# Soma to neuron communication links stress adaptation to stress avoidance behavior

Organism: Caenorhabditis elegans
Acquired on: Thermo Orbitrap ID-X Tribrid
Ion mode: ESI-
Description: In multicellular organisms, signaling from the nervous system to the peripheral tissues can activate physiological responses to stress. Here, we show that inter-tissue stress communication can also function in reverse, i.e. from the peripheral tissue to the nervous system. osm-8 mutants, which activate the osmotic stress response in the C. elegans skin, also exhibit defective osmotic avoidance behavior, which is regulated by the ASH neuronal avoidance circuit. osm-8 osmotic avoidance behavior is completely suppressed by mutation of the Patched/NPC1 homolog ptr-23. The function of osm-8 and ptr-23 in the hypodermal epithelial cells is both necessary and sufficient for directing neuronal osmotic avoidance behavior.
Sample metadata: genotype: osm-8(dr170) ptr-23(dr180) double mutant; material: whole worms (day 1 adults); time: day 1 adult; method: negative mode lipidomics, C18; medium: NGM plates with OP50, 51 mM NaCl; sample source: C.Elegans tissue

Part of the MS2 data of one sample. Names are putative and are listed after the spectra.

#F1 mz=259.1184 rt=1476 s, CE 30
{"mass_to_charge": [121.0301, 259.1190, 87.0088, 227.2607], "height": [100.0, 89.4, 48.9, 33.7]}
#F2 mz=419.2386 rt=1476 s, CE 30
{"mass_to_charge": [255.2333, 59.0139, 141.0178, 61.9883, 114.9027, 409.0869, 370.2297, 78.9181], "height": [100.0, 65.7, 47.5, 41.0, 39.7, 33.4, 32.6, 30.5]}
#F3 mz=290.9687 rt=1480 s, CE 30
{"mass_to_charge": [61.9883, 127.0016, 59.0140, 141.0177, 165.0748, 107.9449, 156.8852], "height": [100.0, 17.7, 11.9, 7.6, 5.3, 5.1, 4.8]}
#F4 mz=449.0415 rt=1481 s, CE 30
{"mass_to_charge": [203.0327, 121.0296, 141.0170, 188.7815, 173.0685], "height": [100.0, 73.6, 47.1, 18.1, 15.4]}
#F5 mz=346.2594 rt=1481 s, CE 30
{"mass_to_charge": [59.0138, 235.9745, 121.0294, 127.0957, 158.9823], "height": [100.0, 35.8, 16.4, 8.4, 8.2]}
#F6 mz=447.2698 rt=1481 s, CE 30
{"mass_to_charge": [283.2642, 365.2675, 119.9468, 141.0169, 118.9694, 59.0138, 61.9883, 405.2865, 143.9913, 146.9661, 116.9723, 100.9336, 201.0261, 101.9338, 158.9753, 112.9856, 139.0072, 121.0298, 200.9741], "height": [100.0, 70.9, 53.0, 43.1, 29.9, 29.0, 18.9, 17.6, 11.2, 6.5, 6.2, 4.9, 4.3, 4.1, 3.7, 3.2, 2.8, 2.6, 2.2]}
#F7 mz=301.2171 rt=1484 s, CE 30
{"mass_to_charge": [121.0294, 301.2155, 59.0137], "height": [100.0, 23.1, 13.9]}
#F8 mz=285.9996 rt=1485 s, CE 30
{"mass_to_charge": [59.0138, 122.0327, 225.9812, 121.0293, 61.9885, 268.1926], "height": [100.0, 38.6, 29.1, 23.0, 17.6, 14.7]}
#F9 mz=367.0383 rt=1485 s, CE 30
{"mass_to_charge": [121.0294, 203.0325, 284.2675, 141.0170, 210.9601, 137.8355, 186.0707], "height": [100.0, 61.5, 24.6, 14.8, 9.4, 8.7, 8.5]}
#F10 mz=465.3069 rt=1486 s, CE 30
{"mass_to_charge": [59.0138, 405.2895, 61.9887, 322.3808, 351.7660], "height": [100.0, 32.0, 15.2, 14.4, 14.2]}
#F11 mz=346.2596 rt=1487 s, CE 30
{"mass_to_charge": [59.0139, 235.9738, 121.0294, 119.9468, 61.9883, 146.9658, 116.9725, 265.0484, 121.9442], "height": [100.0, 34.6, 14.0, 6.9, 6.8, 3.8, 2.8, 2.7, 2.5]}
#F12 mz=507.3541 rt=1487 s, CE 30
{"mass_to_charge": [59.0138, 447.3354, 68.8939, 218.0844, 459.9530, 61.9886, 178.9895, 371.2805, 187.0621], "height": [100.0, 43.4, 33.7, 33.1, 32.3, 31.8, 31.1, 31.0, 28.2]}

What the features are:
F1 (259.1184): The ion is C12H19O6-.
Fragment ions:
87.0088 C3H3O3-
121.0301 C7H5O2-
259.1190 precursor
F2 (419.2386): No confident match or formula.
F3 (290.9687): Unknown.
F4 (449.0415): Not annotated.
F5 (346.2594): The ion is C18H36NO5-.
Candidates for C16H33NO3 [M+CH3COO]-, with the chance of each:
Lauryl diethanolamide, CCCCCCCCCCCC(=O)N(CCO)CCO: 0.28
N-[2-(2-hydroxyethoxy)ethyl]dodecanamide, CCCCCCCCCCCC(=O)NCCOCCO: 0.04
something else: 0.68
Fragment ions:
59.0138 C2H3O2-
121.0294 C7H5O2-
F6 (447.2698): Unknown.
F7 (301.2171): Ion C20H29O2-, likely [M-H]- of C20H30O2; structure open.
Fragment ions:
59.0137 C2H3O2-
121.0294 C7H5O2-
301.2155 precursor
F8 (285.9996): Unassigned.
F9 (367.0383): No annotation.
F10 (465.3069): Not annotated.
F11 (346.2596): The ion is C18H36NO5-.
Candidates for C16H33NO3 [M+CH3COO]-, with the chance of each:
Lauryl diethanolamide, CCCCCCCCCCCC(=O)N(CCO)CCO: 0.28
N-[2-(2-hydroxyethoxy)ethyl]dodecanamide, CCCCCCCCCCCC(=O)NCCOCCO: 0.04
something else: 0.68
Fragment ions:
59.0139 C2H3O2-
121.0294 C7H5O2-
F12 (507.3541): Unknown.
